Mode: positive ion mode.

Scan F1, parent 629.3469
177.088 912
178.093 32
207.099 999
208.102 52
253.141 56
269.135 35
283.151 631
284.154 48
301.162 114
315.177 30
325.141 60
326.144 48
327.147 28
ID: No confident match or formula. Retention time: 5.5 min.

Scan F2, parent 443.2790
81.069 38
85.064 48
95.084 54
97.064 43
107.086 35
109.065 48 C7H9O+
113.060 40 C6H9O2+
121.065 64 C8H9O+
123.080 52 C8H11O+
161.096 35
173.096 63 C12H13O+
201.127 38
217.159 94 C15H21O+
227.143 44 C16H19O+
265.159 67 C19H21O+
283.170 66 C19H23O2+
293.190 60 C21H25O+
311.201 278 C21H27O2+
312.204 36
339.195 62 C22H27O3+
357.205 37
365.247 35
389.247 163 C27H33O2+ (loss of 3 H2O)
407.258 999 C27H35O3+ (loss of 2 H2O)
408.261 170
425.268 395 C27H37O4+ (loss of H2O)
426.271 77
443.279 436 C27H39O5+ precursor
ID: Composition C27H39O5+; not identified further. Retention time: 5.5 min.

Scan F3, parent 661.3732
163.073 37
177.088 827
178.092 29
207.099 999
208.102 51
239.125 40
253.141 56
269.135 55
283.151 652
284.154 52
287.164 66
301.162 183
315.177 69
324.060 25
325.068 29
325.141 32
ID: No annotation. Retention time: 5.5 min.

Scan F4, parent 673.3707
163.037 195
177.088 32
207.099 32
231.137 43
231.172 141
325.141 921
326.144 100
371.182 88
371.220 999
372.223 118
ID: No confident match or formula. Retention time: 5.6 min.

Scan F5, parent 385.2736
67.054 251 C5H7+
81.070 903 C6H9+
83.049 280 C5H7O+
93.070 657 C7H9+
95.086 999 C7H11+
105.070 360 C8H9+
107.086 998 C8H11+
109.101 675 C8H13+
119.086 569 C9H11+
121.101 792
123.117 320 C9H15+
133.101 374 C10H13+
135.117 633 C10H15+
145.101 350 C11H13+
147.117 430 C11H15+
149.133 582 C11H17+
151.075 319 C9H11O2+
157.101 270 C12H13+
159.117 410 C12H15+
161.132 323 C12H17+
163.148 324 C12H19+
173.132 256 C13H17+
185.133 362 C14H17+
213.128 300 C15H17O+
215.179 429 C16H23+
231.138 361 C15H19O2+
367.263 471 C25H35O2+ (loss of H2O)
385.273 805 C25H37O3+ precursor
ID: Composition C25H37O3+; not identified further. Retention time: 5.6 min.

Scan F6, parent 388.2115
81.070 12 C6H9+
93.070 10 C7H9+
105.070 8 C8H9+
107.086 14 C8H11+
109.101 34 C8H13+
119.086 8 C9H11+
135.044 8 C8H7O2+
135.117 17 C10H15+
145.101 9 C11H13+
147.117 10 C11H15+
152.071 87 C8H10NO2+
159.117 8 C12H15+
170.081 91 C8H12NO3+
180.065 9 C9H10NO3+
196.060 12 C9H10NO4+
198.076 13 C9H12NO4+
201.127 22 C14H17O+
214.071 18 C9H12NO5+
219.138 16 C14H19O2+
254.102 17 C12H16NO5+
266.102 9 C13H16NO5+
289.143 107 C17H21O4+ (loss of C5H9NO)
290.147 13
311.200 8 C21H27O2+ (loss of CH3NO3)
329.211 22 C21H29O3+ (loss of CHNO2)
333.157 17 C18H23NO5+•
370.201 13 C22H28NO4+ (loss of H2O)
388.211 999 C22H30NO5+ precursor
ID: Composition C22H30NO5+; not identified further. Retention time: 5.6 min.

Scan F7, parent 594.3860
58.065 144 C3H8N+
70.065 113 C4H8N+
86.060 91 C4H8NO+
86.096 79 C5H12N+
100.112 518 C6H14N+
114.055 410 C5H8NO2+
143.082 123 C6H11N2O2+
157.097 246 C7H13N2O2+
166.123 90 C10H16NO+
175.108 89 C7H15N2O3+
184.133 93 C10H18NO2+
186.113 82 C9H16NO3+
194.118 999 C11H16NO2+
199.144 123 C10H19N2O2+
211.144 136 C11H19N2O2+
212.128 264 C11H18NO3+
224.164 81 C13H22NO2+
255.170 115 C13H23N2O3+
271.165 91 C13H23N2O4+
283.165 124 C14H23N2O4+
368.255 269 C19H34N3O4+
396.249 123 C20H34N3O5+
439.291 420 C22H39N4O5+
453.307 364 C23H41N4O5+
467.286 195 C23H39N4O6+
481.302 384 C24H41N4O6+
566.391 299 C29H52N5O6+ (loss of CO)
594.386 646 C30H52N5O7+ precursor
ID: C30H52N5O7+; most likely C30H51N5O7 as [M+H]+. No structure assigned. Likely class: Peptidomimetics. Retention time: 5.6 min.
Structure candidates for C30H51N5O7 [M+H]+, most likely first: Destruxin B, CCC(C)C1N=C(O)C2CCCN2C(=O)C(CC(C)C)OC(=O)CCN=C(O)C(C)N(C)C(=O)C(C(C)C)N(C)C1=O, p=0.10; Bursaphelocide-B, CCC(C)C1N=C(O)C2CCCN2C(=O)C(C(C)CC)OC(=O)CCN=C(O)C(C)N(C)C(=O)C(C(C)C)N(C)C1=O, p=0.05; something else, p=0.85

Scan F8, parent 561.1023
193.050 55 C10H9O4+
203.034 71 C11H7O4+
217.050 61 C12H9O4+
245.045 179 C13H9O5+
271.060 88 C15H11O5+
273.039 278 C14H9O6+
285.039 147 C15H9O6+
287.164 65
325.034 125 C17H9O7+
451.082 82 C27H15O7+
453.099 93
457.093 57 C26H17O8+
469.092 141 C27H17O8+ (loss of C2H4O4)
471.108 82 C27H19O8+ (loss of C2H2O4)
475.102 64 C26H19O9+ (loss of C3H2O3)
479.076 74 C28H15O8+ (loss of CH6O4)
481.092 412 C28H17O8+ (loss of CH4O4)
482.067 79
487.103 57 C27H19O9+ (loss of C2H2O3)
497.087 582 C28H17O9+ (loss of CH2O2 + H2O)
498.090 93
499.102 239 C28H19O9+ (loss of CH2O3)
507.071 71 C29H15O9+ (loss of 3 H2O)
515.097 177 C28H19O10+ (loss of CH2O2)
525.082 248 C29H17O10+ (loss of 2 H2O)
543.092 609 C29H19O11+ (loss of H2O)
544.096 105
561.102 999 C29H21O12+ precursor
ID: Composition C29H21O12+; not identified further. Retention time: 5.6 min.

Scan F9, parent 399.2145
79.054 12
81.070 15 C6H9+
84.044 20
95.085 10
102.055 19
105.070 22 C8H9+
107.086 19 C8H11+
119.086 11
131.086 13
149.133 18 C11H17+
152.034 25
157.101 11
159.117 11
170.045 25
173.132 34 C13H17+
177.052 359 C8H10NaO3+
178.056 20
188.055 41
199.148 19 C15H19+
210.113 10
218.079 12
227.179 13
229.195 13
245.151 365 C14H22NaO2+
246.155 37
286.144 10
304.154 17
399.214 999 C22H32NaO5+ precursor
ID: C22H32NaO5+; most likely C22H32O5 as [M+Na]+. No structure assigned. Retention time: 5.6 min.

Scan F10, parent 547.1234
175.075 68 C11H11O2+
191.070 56 C11H11O3+
201.055 93 C12H9O3+
203.070 239 C12H11O3+
219.065 164 C12H11O4+
229.049 57 C13H9O4+
230.057 57
231.065 419 C13H11O4+
243.065 839 C14H11O4+
244.069 66
247.060 246 C13H11O5+
257.044 298 C14H9O5+
258.051 73
259.060 190 C14H11O5+
271.060 351 C15H11O5+
272.068 795 C15H12O5+•
273.075 999 C15H13O5+
274.079 80
275.055 99 C14H11O6+
283.060 54 C16H11O5+
455.113 52 C27H19O7+ (loss of C2H4O4)
457.129 66 C27H21O7+ (loss of C2H2O4)
473.123 44 C27H21O8+ (loss of C2H2O3)
485.123 62 C28H21O8+ (loss of CH2O3)
511.103 58 C29H19O9+ (loss of 2 H2O)
529.113 293 C29H21O10+ (loss of H2O)
530.117 47
547.127 45 C29H23O11+ precursor
ID: C29H23O11+; most likely C29H22O11 as [M+H]+. No structure assigned. Retention time: 5.7 min.

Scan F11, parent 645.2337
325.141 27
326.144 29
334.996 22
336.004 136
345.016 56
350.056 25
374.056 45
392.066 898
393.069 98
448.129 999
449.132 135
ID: No confident match or formula. Retention time: 5.7 min.

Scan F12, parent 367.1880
163.037 189 C7H8NaO3+
198.112 20
199.116 21
227.141 238 C14H20NaO+
228.144 23
293.211 21
321.159 30
325.141 670 C18H22NaO4+ (loss of C3H6)
326.144 446
327.152 67
346.113 17
367.188 999 C21H28NaO4+ precursor
ID: C21H28NaO4+; most likely C21H28O4 as [M+Na]+. No structure assigned. Retention time: 5.7 min.
Structure candidates for C21H28O4 [M+Na]+, most likely first: CC1CC(=O)C2=C(O1)OC1(C)CCC3C(C)(C)C=CC(=O)C3(C)C1C2, p=0.14; CC1CC2=C(CC3C(C)(CCC4C(C)(C)C=CC(=O)C43C)O2)C(=O)O1, p=0.05; CC(C=O)=CCCC(C)C1=CCC2(C)OC3=C(CC12)C(=O)CCC3O, p=0.04; something else, p=0.77

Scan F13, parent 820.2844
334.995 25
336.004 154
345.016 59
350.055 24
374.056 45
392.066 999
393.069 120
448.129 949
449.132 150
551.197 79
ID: Unassigned. Retention time: 5.7 min.

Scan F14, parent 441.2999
69.070 168 C5H9+
71.049 129 C4H7O+
81.070 337 C6H9+
93.070 137 C7H9+
95.086 268 C7H11+
99.080 170 C6H11O+
105.070 235 C8H9+
107.086 217 C8H11+
109.101 312 C8H13+
119.086 136 C9H11+
121.101 188
145.101 149 C11H13+
147.117 399 C11H15+
157.101 140 C12H13+
173.096 163 C12H13O+
175.112 336 C12H15O+
194.045 576
208.097 291
213.127 999 C15H17O+
231.138 764 C15H19O2+
234.076 339
252.087 595
267.174 149 C19H23O+
269.190 161 C19H25O+
276.087 232
405.281 239
423.294 454
441.303 300 C28H41O4+ precursor
ID: Composition C28H41O4+; not identified further. Retention time: 5.7 min.

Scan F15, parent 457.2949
69.070 529 C5H9+
71.049 999 C4H7O+
71.086 530 C5H11+
81.070 786 C6H9+
83.086 438 C6H11+
93.070 396 C7H9+
95.086 577 C7H11+
99.080 699 C6H11O+
107.086 470 C8H11+
109.065 327 C7H9O+
109.101 498 C8H13+
119.086 359 C9H11+
121.101 460
123.117 465 C9H15+
135.117 364 C10H15+
137.060 677 C8H9O2+
137.132 505 C10H17+
149.133 255 C11H17+
161.096 275 C11H13O+
189.091 579 C12H13O2+
199.112 277 C14H15O+
213.127 262 C15H17O+
243.138 368 C16H19O2+
281.154 265 C19H21O2+
314.176 308
421.275 879 C28H37O3+ (loss of 2 H2O)
439.287 872
457.293 978 C28H41O5+ precursor
ID: Composition C28H41O5+; not identified further. Retention time: 5.7 min.

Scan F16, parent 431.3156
67.054 115 C5H7+
85.065 469 C5H9O+
86.096 90
95.049 84 C6H7O+
95.086 84 C7H11+
107.086 117 C8H11+
113.060 502 C6H9O2+
119.086 471 C9H11+
121.101 106
133.065 191 C9H9O+
135.080 208 C9H11O+
214.107 174
215.179 251 C16H23+
251.179 129
253.195 999 C19H25+
254.199 124
269.190 195 C19H25O+
271.206 340 C19H27O+
283.242 172 C21H31+
355.262 92 C24H35O2+ (loss of C3H8O2)
377.284 136 C27H37O+ (loss of 3 H2O)
390.071 182
391.057 108
395.294 422 C27H39O2+ (loss of 2 H2O)
412.286 116
413.305 904 C27H41O3+ (loss of H2O)
414.308 166
431.315 833 C27H43O4+ precursor
ID: Tentative composition C27H43O4+. Likely class: Steroids and steroid derivatives. Retention time: 5.7 min.

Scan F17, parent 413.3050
67.054 120 C5H7+
71.049 67 C4H7O+
81.070 73 C6H9+
85.065 505 C5H9O+
95.086 80 C7H11+
107.086 76 C8H11+
113.060 321 C6H9O2+
119.086 87 C9H11+
121.101 75
143.086 117 C11H11+
145.101 88 C11H13+
147.117 92 C11H15+
157.101 83 C12H13+
159.117 106 C12H15+
161.133 72 C12H17+
171.117 72 C13H15+
173.132 74 C13H17+
253.195 999 C19H25+
254.199 151
269.190 88 C19H25O+
270.193 85
271.206 752 C19H27O+
272.209 90
281.226 88 C21H29+
283.242 115 C21H31+
377.284 115 C27H37O+ (loss of 2 H2O)
395.295 226 C27H39O2+ (loss of H2O)
413.304 639 C27H41O3+ precursor
ID: Composition C27H41O3+; not identified further. Likely class: Steroids and steroid derivatives. Retention time: 5.7 min.

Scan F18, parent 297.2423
57.070 146 C4H9+
60.045 528
67.054 420 C5H7+
69.070 182 C5H9+
71.086 657 C5H11+
81.070 698 C6H9+
83.086 202 C6H11+
85.101 345 C6H13+
93.070 175 C7H9+
95.086 666 C7H11+
97.101 143 C7H13+
99.080 720 C6H11O+
107.086 236 C8H11+
109.101 334 C8H13+
113.096 481 C7H13O+
121.101 216
123.117 171 C9H15+
133.065 235 C9H9O+
133.101 219 C10H13+
135.117 192 C10H15+
147.117 343 C11H15+
149.132 174 C11H17+
163.148 178 C12H19+
165.127 144 C11H17O+
243.211 155 C18H27+ (loss of 3 H2O)
261.221 253 C18H29O+ (loss of 2 H2O)
279.232 999 C18H31O2+ (loss of H2O)
280.264 178
ID: Composition C18H33O3+; not identified further. Retention time: 5.7 min.

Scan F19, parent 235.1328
95.084 35
105.070 51 C8H9+
119.086 76 C9H11+
123.080 41 C8H11O+
131.086 52 C10H11+
133.101 46 C10H13+
139.039 58 C7H7O3+ (loss of C7H12)
142.078 58 C11H10+•
144.093 48 C11H12+•
147.080 44 C10H11O+ (loss of C4H8O2)
147.117 97 C11H15+ (loss of C3H4O3)
157.101 138 C12H13+ (loss of C2H6O3)
159.117 159 C12H15+ (loss of C2H4O3)
161.096 68 C11H13O+ (loss of C3H6O2)
175.076 38 C11H11O2+ (loss of C3H8O)
175.112 183 C12H15O+ (loss of C2H4O2)
176.119 57 C12H16O+•
179.107 40 C11H15O2+ (loss of C3H4O)
185.096 120 C13H13O+ (loss of CH6O2)
189.091 35 C12H13O2+ (loss of C2H6O)
189.127 130 C13H17O+ (loss of CH2O2)
191.070 54 C11H11O3+ (loss of C3H8)
191.143 63 C13H19O+ (loss of CO2)
193.122 72 C12H17O2+ (loss of C2H2O)
203.107 110 C13H15O2+ (loss of CH4O)
207.138 50 C13H19O2+ (loss of CO)
217.086 104
235.133 999 C14H19O3+ precursor
ID: Composition C14H19O3+; not identified further. Likely class: Pyrans. Retention time: 5.7 min.

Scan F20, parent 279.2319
67.054 456 C5H7+
69.070 103 C5H9+
71.086 249 C5H11+
81.070 749 C6H9+
83.085 97 C6H11+
85.101 241 C6H13+
91.054 75 C7H7+
93.070 120 C7H9+
95.086 671 C7H11+
99.080 279 C6H11O+
107.086 120 C8H11+
109.101 302 C8H13+
113.096 288 C7H13O+
121.101 122
123.117 192 C9H15+
129.055 400
133.101 145 C10H13+
135.117 98 C10H15+
137.132 163 C10H17+
147.117 173 C11H15+
149.132 451 C11H17+
163.148 69 C12H19+
165.127 85 C11H17O+
173.132 82
219.065 84
243.211 79 C18H27+ (loss of 2 H2O)
261.221 142 C18H29O+ (loss of H2O)
279.232 999 C18H31O2+ precursor
ID: Composition C18H31O2+; not identified further. Likely class: Fatty Acyls. Possibly an in-source product of F18. Retention time: 5.8 min.

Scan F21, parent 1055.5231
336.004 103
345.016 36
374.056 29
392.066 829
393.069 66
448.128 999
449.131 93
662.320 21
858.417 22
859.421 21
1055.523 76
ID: Unknown. Retention time: 5.8 min.

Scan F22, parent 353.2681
67.054 392 C5H7+
69.070 119 C5H9+
79.054 135 C6H7+
81.070 628 C6H9+
93.070 267 C7H9+
95.086 599 C7H11+
107.086 277 C8H11+
109.101 373 C8H13+
119.086 147 C9H11+
121.101 333
123.117 249 C9H15+
131.086 154 C10H11+
133.101 128 C10H13+
135.117 321 C10H15+
137.096 115 C9H13O+
145.101 150 C11H13+
147.117 147 C11H15+
149.133 249 C11H17+
159.117 160 C12H15+
161.132 131 C12H17+
163.148 171 C12H19+
173.132 193 C13H17+
187.148 133 C14H19+
243.211 300 C18H27+
261.221 999 C18H29O+ (loss of C3H8O3)
262.225 120
335.258 162 C21H35O3+ (loss of H2O)
353.269 285 C21H37O4+ precursor
ID: [M+H]+ of MG 18:3, C21H36O4. Retention time: 5.8 min.

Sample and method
Organism: Alternaria
Acquired on: Q Exactive
Study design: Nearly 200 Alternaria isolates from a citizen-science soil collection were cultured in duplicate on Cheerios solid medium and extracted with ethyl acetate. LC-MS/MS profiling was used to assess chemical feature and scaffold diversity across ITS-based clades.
Time: 3 weeks
Extract: ethyl acetate
Method: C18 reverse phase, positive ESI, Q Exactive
Material: fungal culture extract
Data set: Chemical and Genetic Fungal Diversity
